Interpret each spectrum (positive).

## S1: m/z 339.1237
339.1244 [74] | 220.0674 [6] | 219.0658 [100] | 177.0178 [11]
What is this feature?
C20H19O5+; most likely C20H18O5 as [M+H]+. No structure assigned. Estimated probability 0.99. Observed at 400 s.
Assigned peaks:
  177.0178 = C9H5O4+ (C11H14O lost)
  219.0658 = C12H11O4+ (C8H8O lost)
  339.1244 = C20H19O5+ (precursor)
Structure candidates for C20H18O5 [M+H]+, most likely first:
  CC1(C)C=Cc2c(cc(O)c(C(=O)C=Cc3ccc(O)cc3)c2O)O1: 8%
  CC1(C)C=Cc2c(cc(O)c3c2OC(c2ccc(O)cc2)CC3=O)O1: 4%
  none of these: 88%

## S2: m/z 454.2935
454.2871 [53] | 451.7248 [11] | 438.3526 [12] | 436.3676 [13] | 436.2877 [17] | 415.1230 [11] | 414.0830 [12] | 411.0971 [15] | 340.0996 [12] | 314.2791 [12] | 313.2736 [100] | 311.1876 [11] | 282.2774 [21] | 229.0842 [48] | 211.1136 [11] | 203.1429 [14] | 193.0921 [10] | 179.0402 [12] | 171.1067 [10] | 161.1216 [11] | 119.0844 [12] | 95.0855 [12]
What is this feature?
lysophosphatidylethanolamine; LPE 16:0; C21H44NO7P; [M+H]+. Observed at 429 s.
Assigned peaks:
  95.0855 = C7H11+
  203.1429 = C14H19O+
  229.0842 = C7H18O6P+
  313.2736 = C19H37O3+ (C2H8NO4P lost)

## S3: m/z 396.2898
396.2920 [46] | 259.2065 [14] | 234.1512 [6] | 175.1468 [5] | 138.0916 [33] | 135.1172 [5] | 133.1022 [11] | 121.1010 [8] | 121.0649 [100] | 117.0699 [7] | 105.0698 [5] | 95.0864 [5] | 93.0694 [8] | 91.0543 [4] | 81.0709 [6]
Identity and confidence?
C26H38NO2+; most likely C26H37NO2 as [M+H]+. No structure assigned. Estimated probability 0.93. Observed at 499 s.
Assigned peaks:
  91.0543 = C7H7+
  93.0694 = C7H9+
  95.0864 = C7H11+
  105.0698 = C8H9+
  117.0699 = C9H9+
  121.0649 = C8H9O+
  121.1010 = C9H13+
  135.1172 = C10H15+
  138.0916 = C8H12NO+
  259.2065 = C18H27O+ (C8H11NO lost)
  396.2920 = C26H38NO2+ (precursor)

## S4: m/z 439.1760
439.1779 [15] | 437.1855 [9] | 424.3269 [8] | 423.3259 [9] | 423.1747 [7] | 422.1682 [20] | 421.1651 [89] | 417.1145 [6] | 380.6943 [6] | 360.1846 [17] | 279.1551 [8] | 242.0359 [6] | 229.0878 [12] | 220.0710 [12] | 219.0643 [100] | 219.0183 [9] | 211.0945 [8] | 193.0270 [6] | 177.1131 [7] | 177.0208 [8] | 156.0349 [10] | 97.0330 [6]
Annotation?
Composition C25H27O7+; not identified further. Estimated probability 0.93. Observed at 401 s.
Assigned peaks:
  219.0643 = C12H11O4+
  421.1651 = C25H25O6+ (H2O lost)
  439.1779 = C25H27O7+ (precursor)

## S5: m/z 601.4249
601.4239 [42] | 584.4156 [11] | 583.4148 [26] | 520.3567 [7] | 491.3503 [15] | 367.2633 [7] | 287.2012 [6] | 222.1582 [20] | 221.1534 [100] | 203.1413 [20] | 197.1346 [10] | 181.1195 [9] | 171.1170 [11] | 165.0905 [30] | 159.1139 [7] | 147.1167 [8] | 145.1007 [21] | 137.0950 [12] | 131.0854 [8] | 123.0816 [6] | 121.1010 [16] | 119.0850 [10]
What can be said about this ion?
Composition C40H57O4+; not identified further. Estimated probability 0.98. Observed at 622 s.
Assigned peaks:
  119.0850 = C9H11+
  121.1010 = C9H13+
  131.0854 = C10H11+
  145.1007 = C11H13+
  147.1167 = C11H15+
  165.0905 = C10H13O2+
  171.1170 = C13H15+
  221.1534 = C14H21O2+
  287.2012 = C19H27O2+
  367.2633 = C25H35O2+
  491.3503 = C33H47O3+ (C7H10O lost)
  583.4148 = C40H55O3+ (H2O lost)
  601.4239 = C40H57O4+ (precursor)

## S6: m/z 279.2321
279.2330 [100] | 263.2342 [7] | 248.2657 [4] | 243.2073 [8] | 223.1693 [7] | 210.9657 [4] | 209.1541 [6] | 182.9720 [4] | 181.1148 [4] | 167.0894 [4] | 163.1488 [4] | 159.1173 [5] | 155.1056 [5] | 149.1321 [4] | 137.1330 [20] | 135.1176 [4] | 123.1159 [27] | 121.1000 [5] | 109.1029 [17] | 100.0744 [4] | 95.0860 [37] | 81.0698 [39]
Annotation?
Composition C18H31O2+; not identified further. Estimated probability 1.00. Observed at 533 s.
Assigned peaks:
  81.0698 = C6H9+ (C12H22O2 lost)
  95.0860 = C7H11+ (C11H20O2 lost)
  123.1159 = C9H15+ (C9H16O2 lost)
  135.1176 = C10H15+ (C8H16O2 lost)
  137.1330 = C10H17+ (C8H14O2 lost)
  149.1321 = C11H17+ (C7H14O2 lost)
  163.1488 = C12H19+ (C6H12O2 lost)
  209.1541 = C13H21O2+ (C5H10 lost)
  223.1693 = C14H23O2+ (C4H8 lost)
  279.2330 = C18H31O2+ (precursor)

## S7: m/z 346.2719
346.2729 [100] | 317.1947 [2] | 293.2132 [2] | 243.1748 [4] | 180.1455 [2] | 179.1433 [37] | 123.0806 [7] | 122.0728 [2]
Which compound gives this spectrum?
Composition C20H37NNaO2+; not identified further. Another ion of the same compound would help confirm this. Estimated probability 0.93. Observed at 490 s.
Assigned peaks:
  123.0806 = C8H11O+
  179.1433 = C12H19O+ (C8H18NNaO lost)
  346.2729 = C20H37NNaO2+ (precursor)

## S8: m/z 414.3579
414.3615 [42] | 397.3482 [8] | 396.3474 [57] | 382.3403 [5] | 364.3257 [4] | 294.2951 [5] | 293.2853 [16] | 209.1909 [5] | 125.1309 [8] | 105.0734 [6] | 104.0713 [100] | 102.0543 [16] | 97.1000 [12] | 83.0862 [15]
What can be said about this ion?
Composition C24H48NO4+; not identified further. Estimated probability 1.00. Observed at 581 s.
Assigned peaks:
  83.0862 = C6H11+
  102.0543 = C4H8NO2+
  104.0713 = C4H10NO2+
  209.1909 = C14H25O+
  396.3474 = C24H46NO3+ (H2O lost)
  414.3615 = C24H48NO4+ (precursor)

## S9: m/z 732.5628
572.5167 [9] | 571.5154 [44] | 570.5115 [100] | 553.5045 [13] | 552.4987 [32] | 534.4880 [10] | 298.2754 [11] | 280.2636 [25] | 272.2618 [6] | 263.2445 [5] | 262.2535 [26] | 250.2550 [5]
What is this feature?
C40H78NO10+; most likely C40H77NO10 as [M+H]+. No structure assigned. Estimated probability 0.99. Observed at 662 s.
Assigned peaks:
  262.2535 = C18H32N+
  280.2636 = C18H34NO+
  534.4880 = C34H64NO3+ (C6H14O7 lost)
  552.4987 = C34H66NO4+ (C6H12O6 lost)
  570.5115 = C34H68NO5+ (C6H10O5 lost)

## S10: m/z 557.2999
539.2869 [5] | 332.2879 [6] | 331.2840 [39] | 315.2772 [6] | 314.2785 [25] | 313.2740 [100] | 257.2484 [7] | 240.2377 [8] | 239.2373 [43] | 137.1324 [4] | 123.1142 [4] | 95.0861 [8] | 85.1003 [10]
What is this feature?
C25H49O11S+; most likely C25H48O11S as [M+H]+. No structure assigned. Estimated probability 0.97. Observed at 430 s.
Assigned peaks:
  85.1003 = C6H13+
  95.0861 = C7H11+
  137.1324 = C10H17+
  239.2373 = C16H31O+
  257.2484 = C16H33O2+
  313.2740 = C19H37O3+
  331.2840 = C19H39O4+
  539.2869 = C25H47O10S+ (H2O lost)

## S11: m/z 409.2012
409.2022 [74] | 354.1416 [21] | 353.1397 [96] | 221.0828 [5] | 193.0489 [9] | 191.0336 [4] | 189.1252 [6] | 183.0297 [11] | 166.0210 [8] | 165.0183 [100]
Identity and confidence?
C25H29O5+; most likely C25H28O5 as [M+H]+. No structure assigned. Likely class: Flavonoids. Estimated probability 0.96. Observed at 444 s.
Assigned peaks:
  165.0183 = C8H5O4+
  183.0297 = C8H7O5+
  191.0336 = C10H7O4+
  193.0489 = C10H9O4+
  353.1397 = C21H21O5+ (C4H8 lost)
  409.2022 = C25H29O5+ (precursor)
Structure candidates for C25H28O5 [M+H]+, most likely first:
  CC(C)=CCc1cc(C2COc3cc(O)c(CC=C(C)C)c(O)c3C2=O)ccc1O: 15%
  Euchrenone a16, CC(C)=CCc1c(O)cc(O)c2c1OC(c1ccc3c(c1)CCC(C)(C)O3)CC2=O: 7%
  Euchrestaflavanone A, CC(C)=CCc1cc(C2CC(=O)c3c(O)cc(O)c(CC=C(C)C)c3O2)ccc1O: 7%
  none of these: 71%

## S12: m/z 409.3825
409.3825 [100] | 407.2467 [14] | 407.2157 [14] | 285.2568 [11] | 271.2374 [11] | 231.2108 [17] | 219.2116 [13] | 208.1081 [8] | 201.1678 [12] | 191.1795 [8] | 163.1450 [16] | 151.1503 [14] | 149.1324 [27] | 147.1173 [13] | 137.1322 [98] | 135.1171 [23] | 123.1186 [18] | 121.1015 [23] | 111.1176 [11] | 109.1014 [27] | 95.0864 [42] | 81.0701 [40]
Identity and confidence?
Composition C30H49+; not identified further. Estimated probability 1.00. Observed at 767 s.
Assigned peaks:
  81.0701 = C6H9+
  95.0864 = C7H11+
  109.1014 = C8H13+
  111.1176 = C8H15+
  121.1015 = C9H13+
  135.1171 = C10H15+
  137.1322 = C10H17+
  147.1173 = C11H15+
  149.1324 = C11H17+
  191.1795 = C14H23+
  219.2116 = C16H27+ (C14H22 lost)
  231.2108 = C17H27+ (C13H22 lost)
  285.2568 = C21H33+ (C9H16 lost)
  409.3825 = C30H49+ (precursor)

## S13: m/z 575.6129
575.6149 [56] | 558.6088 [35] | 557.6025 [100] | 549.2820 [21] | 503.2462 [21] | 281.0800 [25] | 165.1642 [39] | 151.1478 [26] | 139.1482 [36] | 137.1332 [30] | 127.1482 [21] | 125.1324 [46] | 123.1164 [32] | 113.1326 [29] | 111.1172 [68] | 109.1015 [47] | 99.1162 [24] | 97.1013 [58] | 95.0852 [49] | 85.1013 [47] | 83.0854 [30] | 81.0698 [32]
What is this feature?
Tentative composition C40H79O+. Estimated probability 0.77. Observed at 685 s.
Assigned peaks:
  81.0698 = C6H9+
  83.0854 = C6H11+
  85.1013 = C6H13+
  95.0852 = C7H11+
  97.1013 = C7H13+
  99.1162 = C7H15+
  109.1015 = C8H13+
  111.1172 = C8H15+
  113.1326 = C8H17+
  123.1164 = C9H15+
  125.1324 = C9H17+
  127.1482 = C9H19+
  137.1332 = C10H17+
  139.1482 = C10H19+
  151.1478 = C11H19+
  165.1642 = C12H21+
  557.6025 = C40H77+ (H2O lost)
  575.6149 = C40H79O+ (precursor)

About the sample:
Sample origin: Citrus sinensis
Mass spectrometer: maXis 4G
Preparation in this study: Leaves extracted with ethanol; LC-MS on a maXis 4G QTOF mass spectrometer.
Extract: ethanol
Method: maXis 4G LC-MS
Material: leaf
Study: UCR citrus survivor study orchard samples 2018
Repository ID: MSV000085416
